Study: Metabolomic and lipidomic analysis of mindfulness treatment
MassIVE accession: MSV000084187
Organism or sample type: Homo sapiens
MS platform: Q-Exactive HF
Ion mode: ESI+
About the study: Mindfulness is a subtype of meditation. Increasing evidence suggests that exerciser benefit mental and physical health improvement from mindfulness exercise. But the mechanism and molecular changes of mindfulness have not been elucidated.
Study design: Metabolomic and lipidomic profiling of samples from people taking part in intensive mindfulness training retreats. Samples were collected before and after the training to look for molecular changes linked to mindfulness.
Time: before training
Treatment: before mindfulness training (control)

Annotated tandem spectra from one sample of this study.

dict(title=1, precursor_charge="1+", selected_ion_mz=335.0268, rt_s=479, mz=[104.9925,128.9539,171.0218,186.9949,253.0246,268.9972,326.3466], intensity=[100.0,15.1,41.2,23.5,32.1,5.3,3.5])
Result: No confident match or formula.

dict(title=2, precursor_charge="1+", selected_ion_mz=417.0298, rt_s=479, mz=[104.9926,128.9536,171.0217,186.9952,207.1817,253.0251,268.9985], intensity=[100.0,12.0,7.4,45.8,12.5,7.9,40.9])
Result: Unassigned.

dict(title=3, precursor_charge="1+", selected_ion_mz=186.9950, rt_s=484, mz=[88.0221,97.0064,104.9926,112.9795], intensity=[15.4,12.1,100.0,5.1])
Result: Unknown.

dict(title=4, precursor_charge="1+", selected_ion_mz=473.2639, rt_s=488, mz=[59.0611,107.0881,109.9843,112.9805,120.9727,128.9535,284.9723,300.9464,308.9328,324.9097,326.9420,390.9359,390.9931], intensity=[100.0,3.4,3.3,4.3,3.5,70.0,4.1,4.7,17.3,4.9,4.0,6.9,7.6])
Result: Unknown.

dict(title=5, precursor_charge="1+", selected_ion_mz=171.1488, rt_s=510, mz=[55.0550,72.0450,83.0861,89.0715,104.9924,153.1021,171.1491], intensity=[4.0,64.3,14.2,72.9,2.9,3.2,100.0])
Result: C9H19N2O+; most likely C9H18N2O as [M+H]+. No structure assigned. Estimated probability 0.90.
Ranked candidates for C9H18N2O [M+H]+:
3-Cyclohexyl-1,1-dimethylurea, CN(C)C(=O)NC1CCCCC1 (28%)
not listed (72%)
Peak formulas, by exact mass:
55.0550 C4H7+
72.0450 C3H6NO+
83.0861 C6H11+
89.0715 C3H9N2O+
171.1491 precursor

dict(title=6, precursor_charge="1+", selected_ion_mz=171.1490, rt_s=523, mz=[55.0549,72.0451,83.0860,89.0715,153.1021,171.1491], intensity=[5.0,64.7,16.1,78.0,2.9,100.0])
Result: C9H19N2O+; most likely C9H18N2O as [M+H]+. No structure assigned. Estimated probability 0.90.
Ranked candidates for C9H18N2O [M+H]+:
3-Cyclohexyl-1,1-dimethylurea, CN(C)C(=O)NC1CCCCC1 (28%)
not listed (72%)
Peak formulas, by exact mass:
55.0549 C4H7+
72.0451 C3H6NO+
83.0860 C6H11+
89.0715 C3H9N2O+
171.1491 precursor

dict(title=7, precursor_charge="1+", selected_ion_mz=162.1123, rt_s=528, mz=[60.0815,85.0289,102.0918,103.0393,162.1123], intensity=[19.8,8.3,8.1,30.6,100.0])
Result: The ion is C7H16NO3+. Estimated probability 1.00.
Peak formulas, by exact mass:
60.0815 C3H10N+
85.0289 C4H5O2+
102.0918 C5H12NO+
103.0393 C4H7O3+
162.1123 precursor

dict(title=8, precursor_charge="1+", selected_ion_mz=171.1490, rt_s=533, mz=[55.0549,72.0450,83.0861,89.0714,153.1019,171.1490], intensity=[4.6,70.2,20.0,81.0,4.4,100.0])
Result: C9H19N2O+; most likely C9H18N2O as [M+H]+. No structure assigned. Estimated probability 0.90.
Ranked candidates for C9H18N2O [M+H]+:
3-Cyclohexyl-1,1-dimethylurea, CN(C)C(=O)NC1CCCCC1 (28%)
not listed (72%)
Peak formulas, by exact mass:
55.0549 C4H7+
72.0450 C3H6NO+
83.0861 C6H11+
89.0714 C3H9N2O+
171.1490 precursor

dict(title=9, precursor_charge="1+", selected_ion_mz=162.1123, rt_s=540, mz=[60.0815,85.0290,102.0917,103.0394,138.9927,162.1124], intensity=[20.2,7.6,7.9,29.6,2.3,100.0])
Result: The ion is C7H16NO3+. Estimated probability 1.00.
Peak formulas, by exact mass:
60.0815 C3H10N+
85.0290 C4H5O2+
102.0917 C5H12NO+
103.0394 C4H7O3+
162.1124 precursor

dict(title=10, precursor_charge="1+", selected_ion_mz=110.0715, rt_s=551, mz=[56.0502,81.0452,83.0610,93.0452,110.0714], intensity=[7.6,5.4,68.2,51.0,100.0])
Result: C5H8N3+; most likely C5H7N3 as [M+H]+. No structure assigned. Estimated probability 0.91.
Ranked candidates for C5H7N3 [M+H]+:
2-(1H-imidazol-5-yl)ethenamine, NC=Cc1cnc[nH]1 (7%)
3,4-diaminopyridine, N=c1cc[nH]cc1N (4%)
not listed (89%)
Peak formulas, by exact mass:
56.0502 C3H6N+
81.0452 C4H5N2+
83.0610 C4H7N2+
93.0452 C5H5N2+
110.0714 precursor

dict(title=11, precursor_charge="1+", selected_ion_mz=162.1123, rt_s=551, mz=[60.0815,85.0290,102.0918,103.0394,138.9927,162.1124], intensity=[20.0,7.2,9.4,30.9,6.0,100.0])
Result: The ion is C7H16NO3+. Estimated probability 1.00.
Peak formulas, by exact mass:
60.0815 C3H10N+
85.0290 C4H5O2+
102.0918 C5H12NO+
103.0394 C4H7O3+
162.1124 precursor

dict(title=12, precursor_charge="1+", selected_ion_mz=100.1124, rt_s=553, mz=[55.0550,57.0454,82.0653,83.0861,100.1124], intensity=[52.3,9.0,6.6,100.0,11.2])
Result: The ion is C6H14N+. Estimated probability 1.00.
Peak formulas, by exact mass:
55.0550 C4H7+
83.0861 C6H11+
100.1124 precursor

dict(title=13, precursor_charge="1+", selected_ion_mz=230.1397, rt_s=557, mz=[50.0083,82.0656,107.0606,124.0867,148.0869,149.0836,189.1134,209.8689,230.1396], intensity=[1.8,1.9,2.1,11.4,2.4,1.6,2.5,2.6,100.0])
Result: The ion is C12H16N5+. Class: Diazines. Estimated probability 0.99.
Peak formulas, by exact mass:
82.0656 C5H8N+
107.0606 C6H7N2+
124.0867 C6H10N3+
148.0869 C8H10N3+
149.0836 C7H9N4+
189.1134 C10H13N4+
230.1396 precursor

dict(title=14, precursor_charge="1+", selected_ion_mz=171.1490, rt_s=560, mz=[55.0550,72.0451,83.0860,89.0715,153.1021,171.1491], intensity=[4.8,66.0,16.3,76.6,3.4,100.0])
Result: C9H19N2O+; most likely C9H18N2O as [M+H]+. No structure assigned. Estimated probability 0.91.
Ranked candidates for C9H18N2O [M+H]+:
3-Cyclohexyl-1,1-dimethylurea, CN(C)C(=O)NC1CCCCC1 (28%)
not listed (72%)
Peak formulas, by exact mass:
55.0550 C4H7+
72.0451 C3H6NO+
83.0860 C6H11+
89.0715 C3H9N2O+
171.1491 precursor

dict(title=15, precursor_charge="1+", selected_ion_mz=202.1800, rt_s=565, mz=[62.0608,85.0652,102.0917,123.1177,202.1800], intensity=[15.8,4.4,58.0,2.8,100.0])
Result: Level 2: 4-Hydroxy-1-(2-hydroxyethyl)-2,2,6,6-tetramethylpiperidine | C11H23NO2 | [M+H]+ | CC1(C)CC(O)CC(C)(C)N1CCO.
Peak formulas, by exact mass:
62.0608 C2H8NO+
85.0652 C5H9O+
102.0917 C5H12NO+
123.1177 C9H15+
202.1800 precursor

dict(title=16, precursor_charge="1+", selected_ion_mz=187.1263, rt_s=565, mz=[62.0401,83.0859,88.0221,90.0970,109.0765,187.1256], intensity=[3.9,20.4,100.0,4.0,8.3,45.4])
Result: C9H19N2S+; most likely C9H18N2S as [M+H]+. No structure assigned. Estimated probability 0.91.
Ranked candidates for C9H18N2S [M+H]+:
3-cyclohexyl-1,1-dimethylthiourea, CN(C)C(=S)NC1CCCCC1 (22%)
1-cyclohexyl-3-ethylthiourea, CCNC(=S)NC1CCCCC1 (3%)
not listed (75%)
Peak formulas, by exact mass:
83.0859 C6H11+
88.0221 C3H6NS+
109.0765 C6H9N2+
187.1256 precursor

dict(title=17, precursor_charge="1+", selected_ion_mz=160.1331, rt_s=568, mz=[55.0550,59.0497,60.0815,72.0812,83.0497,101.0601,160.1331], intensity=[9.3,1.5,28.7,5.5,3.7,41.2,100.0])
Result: The ion is C8H18NO2+. Estimated probability 1.00.
Peak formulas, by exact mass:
55.0550 C4H7+
60.0815 C3H10N+
72.0812 C4H10N+
83.0497 C5H7O+
101.0601 C5H9O2+
160.1331 precursor

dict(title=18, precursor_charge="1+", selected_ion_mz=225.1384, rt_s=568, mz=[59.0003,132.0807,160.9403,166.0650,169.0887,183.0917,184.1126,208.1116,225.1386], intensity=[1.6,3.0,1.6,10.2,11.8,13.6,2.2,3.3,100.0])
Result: C15H17N2+; most likely C15H16N2 as [M+H]+. No structure assigned. Estimated probability 0.88.
Peak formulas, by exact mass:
132.0807 C9H10N+
166.0650 C12H8N+
169.0887 C12H11N+•
183.0917 C12H11N2+
184.1126 C13H14N+
225.1386 precursor

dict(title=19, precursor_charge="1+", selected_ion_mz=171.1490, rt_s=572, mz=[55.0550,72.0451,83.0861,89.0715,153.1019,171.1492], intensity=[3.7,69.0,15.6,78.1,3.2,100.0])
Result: C9H19N2O+; most likely C9H18N2O as [M+H]+. No structure assigned. Estimated probability 0.91.
Ranked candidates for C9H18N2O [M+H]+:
3-Cyclohexyl-1,1-dimethylurea, CN(C)C(=O)NC1CCCCC1 (28%)
not listed (72%)
Peak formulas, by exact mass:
55.0550 C4H7+
72.0451 C3H6NO+
83.0861 C6H11+
89.0715 C3H9N2O+
171.1492 precursor

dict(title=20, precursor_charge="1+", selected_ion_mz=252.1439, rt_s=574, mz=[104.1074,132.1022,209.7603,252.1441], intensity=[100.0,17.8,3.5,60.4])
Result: Best ion formula, uncertain: C10H22NO6+. Estimated probability 0.80.
Peak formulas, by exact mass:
104.1074 C5H14NO+
132.1022 C6H14NO2+
252.1441 precursor

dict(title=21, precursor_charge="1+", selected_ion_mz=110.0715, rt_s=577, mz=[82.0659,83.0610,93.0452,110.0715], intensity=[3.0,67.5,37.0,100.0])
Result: C5H8N3+; most likely C5H7N3 as [M+H]+. No structure assigned. Estimated probability 0.91.
Ranked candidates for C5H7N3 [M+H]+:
2-(1H-imidazol-5-yl)ethenamine, NC=Cc1cnc[nH]1 (7%)
3,4-diaminopyridine, N=c1cc[nH]cc1N (4%)
not listed (89%)
Peak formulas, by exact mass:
83.0610 C4H7N2+
93.0452 C5H5N2+
110.0715 precursor

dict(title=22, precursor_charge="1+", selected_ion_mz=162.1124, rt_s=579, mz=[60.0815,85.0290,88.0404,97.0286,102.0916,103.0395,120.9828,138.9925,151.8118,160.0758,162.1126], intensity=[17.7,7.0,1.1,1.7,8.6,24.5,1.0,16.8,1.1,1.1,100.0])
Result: The ion is C7H16NO3+. Estimated probability 1.00.
Peak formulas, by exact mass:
60.0815 C3H10N+
85.0290 C4H5O2+
88.0404 C3H6NO2+
102.0916 C5H12NO+
103.0395 C4H7O3+
162.1126 precursor

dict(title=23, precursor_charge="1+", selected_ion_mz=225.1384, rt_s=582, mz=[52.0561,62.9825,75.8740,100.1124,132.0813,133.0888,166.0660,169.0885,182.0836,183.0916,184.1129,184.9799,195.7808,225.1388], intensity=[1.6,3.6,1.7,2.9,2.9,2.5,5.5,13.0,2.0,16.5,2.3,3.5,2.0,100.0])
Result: C15H17N2+; most likely C15H16N2 as [M+H]+. No structure assigned. Estimated probability 0.85.
Peak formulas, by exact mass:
132.0813 C9H10N+
166.0660 C12H8N+
169.0885 C12H11N+•
182.0836 C12H10N2+•
183.0916 C12H11N2+
184.1129 C13H14N+
225.1388 precursor

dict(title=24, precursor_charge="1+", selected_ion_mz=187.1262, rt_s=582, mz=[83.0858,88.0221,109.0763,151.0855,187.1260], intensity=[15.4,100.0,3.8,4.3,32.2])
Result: C9H19N2S+; most likely C9H18N2S as [M+H]+. No structure assigned. Estimated probability 0.91.
Peak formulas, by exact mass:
83.0858 C6H11+
88.0221 C3H6NS+
187.1260 precursor

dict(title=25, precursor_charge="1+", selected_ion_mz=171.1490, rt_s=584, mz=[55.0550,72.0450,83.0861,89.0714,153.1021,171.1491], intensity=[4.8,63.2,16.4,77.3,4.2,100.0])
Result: C9H19N2O+; most likely C9H18N2O as [M+H]+. No structure assigned. Estimated probability 0.90.
Ranked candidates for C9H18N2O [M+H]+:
3-Cyclohexyl-1,1-dimethylurea, CN(C)C(=O)NC1CCCCC1 (28%)
not listed (72%)
Peak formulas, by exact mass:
55.0550 C4H7+
72.0450 C3H6NO+
83.0861 C6H11+
89.0714 C3H9N2O+
171.1491 precursor

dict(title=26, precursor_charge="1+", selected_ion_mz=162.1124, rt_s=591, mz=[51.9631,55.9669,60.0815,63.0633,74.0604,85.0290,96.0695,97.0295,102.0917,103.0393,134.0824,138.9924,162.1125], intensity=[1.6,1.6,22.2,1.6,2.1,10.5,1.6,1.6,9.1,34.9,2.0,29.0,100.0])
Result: The ion is C7H16NO3+. Estimated probability 1.00.
Peak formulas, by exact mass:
60.0815 C3H10N+
74.0604 C3H8NO+
85.0290 C4H5O2+
102.0917 C5H12NO+
103.0393 C4H7O3+
134.0824 C5H12NO3+
162.1125 precursor

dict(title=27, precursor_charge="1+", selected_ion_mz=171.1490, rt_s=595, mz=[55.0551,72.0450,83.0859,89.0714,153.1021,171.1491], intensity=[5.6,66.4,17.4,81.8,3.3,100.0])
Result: C9H19N2O+; most likely C9H18N2O as [M+H]+. No structure assigned. Estimated probability 0.91.
Ranked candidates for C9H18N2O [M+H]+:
3-Cyclohexyl-1,1-dimethylurea, CN(C)C(=O)NC1CCCCC1 (28%)
not listed (72%)
Peak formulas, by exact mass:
55.0551 C4H7+
72.0450 C3H6NO+
83.0859 C6H11+
89.0714 C3H9N2O+
171.1491 precursor

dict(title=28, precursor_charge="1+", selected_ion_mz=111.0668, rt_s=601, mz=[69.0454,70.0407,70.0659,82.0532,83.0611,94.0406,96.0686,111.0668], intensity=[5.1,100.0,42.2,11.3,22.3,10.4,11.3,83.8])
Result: The ion is C4H7N4+. Estimated probability 0.99.
Peak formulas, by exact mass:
69.0454 C3H5N2+
94.0406 C4H4N3+
111.0668 precursor

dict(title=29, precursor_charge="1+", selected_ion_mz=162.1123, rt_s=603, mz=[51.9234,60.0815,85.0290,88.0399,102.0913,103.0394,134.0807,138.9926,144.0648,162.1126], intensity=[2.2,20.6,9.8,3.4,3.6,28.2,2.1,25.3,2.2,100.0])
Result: The ion is C7H16NO3+. Estimated probability 1.00.
Peak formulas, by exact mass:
60.0815 C3H10N+
85.0290 C4H5O2+
88.0399 C3H6NO2+
102.0913 C5H12NO+
103.0394 C4H7O3+
134.0807 C5H12NO3+
162.1126 precursor
